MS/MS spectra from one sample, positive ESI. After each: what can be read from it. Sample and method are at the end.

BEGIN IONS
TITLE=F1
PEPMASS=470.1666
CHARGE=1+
107.0494 385 C7H7O+
125.0235 26
131.0491 24
143.0338 999 C6H7O4+
149.0597 302 C9H9O2+
273.0755 52 C15H13O5+
291.0862 65 C15H15O6+
END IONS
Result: Likely formula C21H24O11 ([M+NH4]+, ion C21H28NO11+). (p = 0.99). Observed at 4.1 min.

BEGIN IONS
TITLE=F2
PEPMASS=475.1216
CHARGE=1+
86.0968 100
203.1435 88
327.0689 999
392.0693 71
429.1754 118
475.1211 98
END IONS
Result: No annotation. Observed at 4.2 min.

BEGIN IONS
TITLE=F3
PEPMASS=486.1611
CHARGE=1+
107.0495 999 C7H7O+
131.0484 36
140.0374 27
141.0185 95 C6H5O4+
149.0598 711 C9H9O2+
159.0288 507 C6H7O5+
207.7670 21
225.0552 29
245.0773 31
253.0498 42 C15H9O4+
271.0600 337
289.0698 110
307.0820 69 C15H15O7+
376.7572 31
END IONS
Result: Likely formula C21H24O12 ([M+NH4]+, ion C21H28NO12+). (p = 0.95). Observed at 4.0 min.

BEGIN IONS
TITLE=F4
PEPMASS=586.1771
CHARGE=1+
85.0290 217 C4H5O2+
89.0239 189 C3H5O3+
97.0289 113 C5H5O2+
107.0495 999 C7H7O+
109.0286 133 C6H5O2+
127.0392 319 C6H7O3+
131.0492 127 C9H7O+
135.0291 99 C4H7O5+
143.0340 746 C6H7O4+
145.0496 200 C6H9O4+
147.0440 83 C9H7O2+
149.0598 779 C9H9O2+
167.0340 229 C8H7O4+
185.0444 208 C8H9O5+
209.0444 155 C10H9O5+
209.0804 128 C11H13O4+
219.0501 125 C8H11O7+
233.0450 139 C12H9O5+
251.0542 162
255.0655 136 C15H11O4+
261.0596 79
273.0760 222 C15H13O5+
291.0865 188 C15H15O6+
297.0758 482 C17H13O5+
315.0859 241
339.0863 176
363.0863 114
381.0963 149
END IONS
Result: Likely formula C25H28O15 ([M+NH4]+, ion C25H32NO15+). (p = 0.98). Observed at 4.3 min.

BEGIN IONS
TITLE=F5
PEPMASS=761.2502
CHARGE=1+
85.0290 286 C4H5O2+
107.0495 999 C7H7O+
259.0602 219 C14H11O5+
277.0712 274 C14H13O6+
299.0919 223 C17H15O5+
301.0707 247 C16H13O6+
317.1024 244 C17H17O6+
329.1018 524 C18H17O6+
341.1015 687
353.1019 537 C20H17O6+
365.1010 434
383.1120 830
395.1126 914 C22H19O7+
407.1123 915 C23H19O7+
413.1223 237
419.1101 559
425.1233 533
431.1339 857 C22H23O9+
443.1338 499 C23H23O9+
449.1225 568
461.1374 556
467.1328 300
479.1338 328
485.1452 344
497.1457 445
509.1471 331
527.1541 263
545.1682 253
END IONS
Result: Likely formula C33H44O20 ([M+H]+, ion C33H45O20+). (p = 0.95). Observed at 3.8 min.

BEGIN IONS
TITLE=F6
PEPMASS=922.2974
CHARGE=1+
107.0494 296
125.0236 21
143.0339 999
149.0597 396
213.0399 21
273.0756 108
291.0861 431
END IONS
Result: Unassigned. Observed at 4.2 min.

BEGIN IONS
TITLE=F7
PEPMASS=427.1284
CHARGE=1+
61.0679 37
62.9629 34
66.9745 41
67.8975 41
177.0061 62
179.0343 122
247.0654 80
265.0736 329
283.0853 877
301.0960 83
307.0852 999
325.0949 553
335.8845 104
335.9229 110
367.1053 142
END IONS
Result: No confident match or formula. Observed at 4.0 min.

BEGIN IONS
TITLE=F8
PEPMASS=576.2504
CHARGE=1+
69.0341 55 C4H5O+
85.0290 489 C4H5O2+
87.0446 103 C4H7O2+
91.0395 52 C3H7O3+
97.0288 277 C5H5O2+
115.0393 409 C5H7O3+
127.0391 304 C6H7O3+
133.0497 477 C5H9O4+
141.0183 515 C6H5O4+
145.0496 999 C6H9O4+
150.0762 42 C5H12NO4+
159.0289 209 C6H7O5+
163.0600 527 C6H11O5+
177.0396 68 C6H9O6+
223.1182 22
245.0655 58 C10H13O7+
259.0800 27
273.0613 33
291.0706 62
295.1027 23
303.0711 31
321.0822 169
339.0906 65
END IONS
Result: Likely formula C22H38O16 ([M+NH4]+, ion C22H42NO16+). (p = 0.99). Observed at 3.5 min.

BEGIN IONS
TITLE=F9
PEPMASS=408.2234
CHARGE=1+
85.0289 24
133.1013 95 C10H13+
147.1169 22
151.1118 126 C10H15O+
155.0701 41 C8H11O3+
175.1118 35
193.1223 223 C12H17O2+
211.1328 999 C12H19O3+
229.1434 166 C12H21O4+
END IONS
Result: Likely formula C18H30O9 ([M+NH4]+, ion C18H34NO9+). Class: Fatty Acyls. (p = 0.99). Observed at 3.9 min.
Candidates for C18H30O9 [M+NH4]+, with the chance of each: 11-hydroxy-9,10-dihydrojasmonic acid 11-glucoside, CC(CCCC1C(=O)CCC1CC(=O)O)OC1OC(CO)C(O)C(O)C1O (0.10); something else (0.90)

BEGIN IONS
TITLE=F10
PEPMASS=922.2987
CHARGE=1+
107.0494 302 C7H7O+
143.0339 999 C6H7O4+
149.0597 380 C9H9O2+
213.0388 21
273.0756 94 C15H13O5+
291.0861 332 C15H15O6+
END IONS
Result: Likely formula C21H24O11 ([2M+NH4]+, ion C42H52NO22+). This ion alone may not settle the call. (p = 0.91). Observed at 4.1 min.

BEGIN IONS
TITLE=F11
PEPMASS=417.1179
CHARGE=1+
85.0289 55 C4H5O2+
103.0394 178 C4H7O3+
107.0495 999 C7H7O+
131.0492 105 C9H7O+
149.0598 255 C9H9O2+
155.0338 54 C7H7O4+
179.0340 120 C9H7O4+
181.0494 89 C9H9O4+
191.0337 32
207.0287 36
209.0443 190 C10H9O5+
219.0286 91 C11H7O5+
233.0443 62 C12H9O5+
251.0534 61
255.0654 51 C15H11O4+
261.0393 47 C13H9O6+
267.0649 43 C16H11O4+
269.0623 85
273.0761 29
285.0756 145 C16H13O5+
293.0817 34
297.0758 257 C17H13O5+
309.0757 54 C18H13O5+
321.0749 61
339.0861 249 C19H15O6+ (C2H6O3 lost)
351.0865 46 C20H15O6+ (CH6O3 lost)
357.0967 159 C19H17O7+ (C2H4O2 lost)
381.0972 77 C21H17O7+ (2 H2O lost)
END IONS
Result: Ion formula C21H21O9+; adduct and structure open. (p = 0.99). Observed at 4.1 min.

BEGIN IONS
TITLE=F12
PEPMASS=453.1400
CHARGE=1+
79.0548 25
85.0289 80 C4H5O2+
97.0289 31
107.0495 905 C7H7O+
125.0235 55 C6H5O3+
127.0389 24
131.0493 71 C9H7O+
143.0339 999 C6H7O4+
145.0494 34
149.0597 439 C9H9O2+
155.0339 45 C7H7O4+
167.0339 108 C8H7O4+
179.0340 24
185.0445 47 C8H9O5+
195.0289 23
209.0443 70 C10H9O5+
251.0540 27
255.0644 25
269.0637 21
273.0755 96 C15H13O5+
291.0863 52 C15H15O6+
297.0758 42
END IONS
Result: Likely formula C21H24O11 ([M+H]+, ion C21H25O11+). Class: Flavonoids. (p = 0.99). Observed at 4.1 min.

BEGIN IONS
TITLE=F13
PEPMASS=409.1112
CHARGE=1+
85.9083 21
182.9677 16
185.0420 455 C6H10NaO5+
211.1321 26
212.1365 51
247.0574 282 C11H12NaO5+
287.0553 33 C15H11O6+
328.8469 19
354.1426 18
363.4315 21
386.2505 19
409.1101 999 C17H22NaO10+ (precursor)
END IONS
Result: Likely formula C17H22O10 ([M+Na]+, ion C17H22NaO10+). (p = 0.96). Observed at 3.9 min.

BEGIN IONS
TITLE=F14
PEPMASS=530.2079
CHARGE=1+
70.9816 31
85.0290 999 C4H5O2+
87.0078 45 C3H3O3+
91.9998 34
97.0290 121 C5H5O2+
99.0444 49 C5H7O2+
105.0186 582 C3H5O4+
109.0287 171 C6H5O2+
127.0391 618 C6H7O3+
141.0181 193 C6H5O4+
145.0497 345 C6H9O4+
147.0289 42 C5H7O5+
159.0293 171 C6H7O5+
161.8136 34
177.0398 38
177.0545 103 C10H9O3+
189.0392 151 C7H9O6+
213.0400 102 C9H9O6+
231.0501 350 C9H11O7+
249.0612 85 C9H13O8+
261.0617 52 C10H13O8+
267.0502 36
273.0601 72
285.0590 73
389.0709 42
407.0817 54
END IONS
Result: Likely formula C20H32O15 ([M+NH4]+, ion C20H36NO15+). (p = 0.97). Observed at 4.2 min.

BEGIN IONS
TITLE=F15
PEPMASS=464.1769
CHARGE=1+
61.0292 29
69.0342 37
85.0290 756 C4H5O2+
91.0396 73 C3H7O3+
91.0547 493 C7H7+
97.0288 290 C5H5O2+
99.0447 29
109.0289 35
115.0392 32
127.0392 413 C6H7O3+
131.0339 24
141.0183 924 C6H5O4+
145.0495 999 C6H9O4+
159.0289 228 C6H7O5+
163.0601 358 C6H11O5+
177.0396 43 C6H9O6+
217.0863 21
321.0818 52 C12H17O10+
END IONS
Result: Likely formula C19H26O12 ([M+NH4]+, ion C19H30NO12+). Class: Organooxygen compounds. (p = 1.00). Observed at 3.4 min.

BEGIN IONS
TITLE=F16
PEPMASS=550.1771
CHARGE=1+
69.0343 54 C4H5O+
85.0289 999 C4H5O2+
87.0084 69 C3H3O3+
91.0547 869 C7H7+
97.0288 151 C5H5O2+
99.0447 45 C5H7O2+
103.0390 34
105.0186 521 C3H5O4+
109.0287 175 C6H5O2+
127.0391 672 C6H7O3+
129.0189 34
141.0181 267 C6H5O4+
145.0495 291 C6H9O4+
147.0294 54 C5H7O5+
159.0288 188 C6H7O5+
169.0498 37
189.0395 150 C7H9O6+
213.0398 84 C9H9O6+
217.0867 45 C13H13O3+
219.0503 37
231.0500 304 C9H11O7+
233.0657 34
249.0601 129
261.0622 36
273.0601 114
285.0614 64 C12H13O8+
335.9113 44
407.0821 40
END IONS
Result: Ion formula C22H32NO15+; adduct and structure open. Class: Organooxygen compounds. (p = 0.99). Observed at 4.1 min.

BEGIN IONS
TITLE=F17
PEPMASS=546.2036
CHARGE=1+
75.8823 54
82.8771 53
85.0289 250 C4H5O2+
94.9569 42
97.0289 89 C5H5O2+
117.9886 51
127.0392 195 C6H7O3+
127.0764 61 C7H11O2+
131.0705 134 C6H11O3+
141.0184 335 C6H5O4+
145.0496 390 C6H9O4+
145.0859 999 C7H13O3+
159.0288 68 C6H7O5+
163.0606 160 C6H11O5+
173.0814 52 C8H13O4+
191.0911 221 C8H15O5+
199.0629 50
335.9785 125
425.0396 55
END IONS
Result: Likely formula C20H32O16 ([M+NH4]+, ion C20H36NO16+). (p = 0.98). Observed at 3.3 min.

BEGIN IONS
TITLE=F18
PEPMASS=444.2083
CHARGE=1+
69.0340 29
85.0290 695 C4H5O2+
91.0394 62 C3H7O3+
97.0289 178 C5H5O2+
109.0287 31
127.0391 362 C6H7O3+
131.0340 21
141.0182 756 C6H5O4+
145.0496 999 C6H9O4+
159.0289 208 C6H7O5+
163.0601 373 C6H11O5+
177.0394 46 C6H9O6+
321.0813 44
END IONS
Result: Likely formula C17H30O12 ([M+NH4]+, ion C17H34NO12+). Class: Fatty Acyls. (p = 0.99). Observed at 3.5 min.

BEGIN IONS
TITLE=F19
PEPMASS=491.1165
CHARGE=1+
163.0000 127 C6H4NaO4+
164.0081 86
165.0157 30
185.0421 171 C6H10NaO5+
309.0573 24
326.0610 502 C12H15NaO9+•
327.0686 999 C12H16NaO9+
329.0633 133 C15H14NaO7+
335.9189 24
429.1128 24
491.1156 658 C21H24NaO12+ (precursor)
END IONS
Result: Likely formula C21H24O12 ([M+Na]+, ion C21H24NaO12+). (p = 0.99). Observed at 3.9 min.

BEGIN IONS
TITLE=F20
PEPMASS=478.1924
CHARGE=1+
61.0291 23
69.0342 29
85.0290 728 C4H5O2+
91.0395 67
97.0289 191 C5H5O2+
103.0393 24 C4H7O3+
105.0701 34 C8H9+
109.0289 32 C6H5O2+
127.0392 389 C6H7O3+
141.0183 798 C6H5O4+
145.0496 999 C6H9O4+
159.0289 195 C6H7O5+
163.0601 409 C6H11O5+
177.0392 55 C6H9O6+
321.0817 54
END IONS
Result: Level 3: related to the [M+NH4]+ ion of Phenylethyl primeveroside, OC1COC(OCC2OC(OCCc3ccccc3)C(O)C(O)C2O)C(O)C1O, with +CO2 (+43.9898 Da). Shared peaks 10, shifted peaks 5. That gives C20H28O12 ([M+NH4]+). Reads as a carboxyl group added. The formula is firmer than the structure. Observed at 3.9 min.

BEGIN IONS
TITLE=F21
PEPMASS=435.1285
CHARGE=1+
79.0548 27
85.0290 35
103.0393 44 C4H7O3+
107.0494 999 C7H7O+
131.0491 71 C9H7O+
143.0336 31
149.0597 381 C9H9O2+
155.0338 213 C7H7O4+
167.0336 85 C8H7O4+
179.0339 47 C9H7O4+
181.0492 58 C9H9O4+
209.0443 223 C10H9O5+
215.0336 25
219.0289 100 C11H7O5+
233.0438 69
239.0541 54
251.0544 126
255.0649 56 C15H11O4+
269.0631 67
285.0751 64
287.0758 38
297.0756 210 C17H13O5+
315.0865 48 C17H15O6+
321.0738 47
339.0860 151
351.0856 41
357.0965 84 C19H17O7+ (C2H6O3 lost)
381.0970 60 C21H17O7+ (3 H2O lost)
END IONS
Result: Ion formula C21H23O10+; adduct and structure open. (p = 1.00). Observed at 4.2 min.

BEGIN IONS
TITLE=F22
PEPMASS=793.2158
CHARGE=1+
60.9836 25
71.9295 29
104.8957 28
122.8631 25
240.0739 29
331.0995 276
338.0403 68
339.0487 50 C16H12NaO7+
477.1576 999 C18H30NaO13+
647.1577 42 C28H32NaO16+
793.2155 867 C34H42NaO20+ (precursor)
END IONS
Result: [M+Na]+ of C34H42O20: Typhaneoside, COc1cc(-c2oc3cc(O)cc(O)c3c(=O)c2OC2OC(COC3OC(C)C(O)C(O)C3O)C(O)C(O)C2OC2OC(C)C(O)C(O)C2O)ccc1O, or an isomer much like it. Class: Flavonoids. (p = 1.00). Observed at 4.2 min.

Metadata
Sample origin: Echeveria pulvinata var. leucotricha
Mass spectrometer: Orbitrap Fusion
Sample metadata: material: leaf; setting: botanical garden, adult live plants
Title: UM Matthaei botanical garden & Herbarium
Tags: Plant peptides
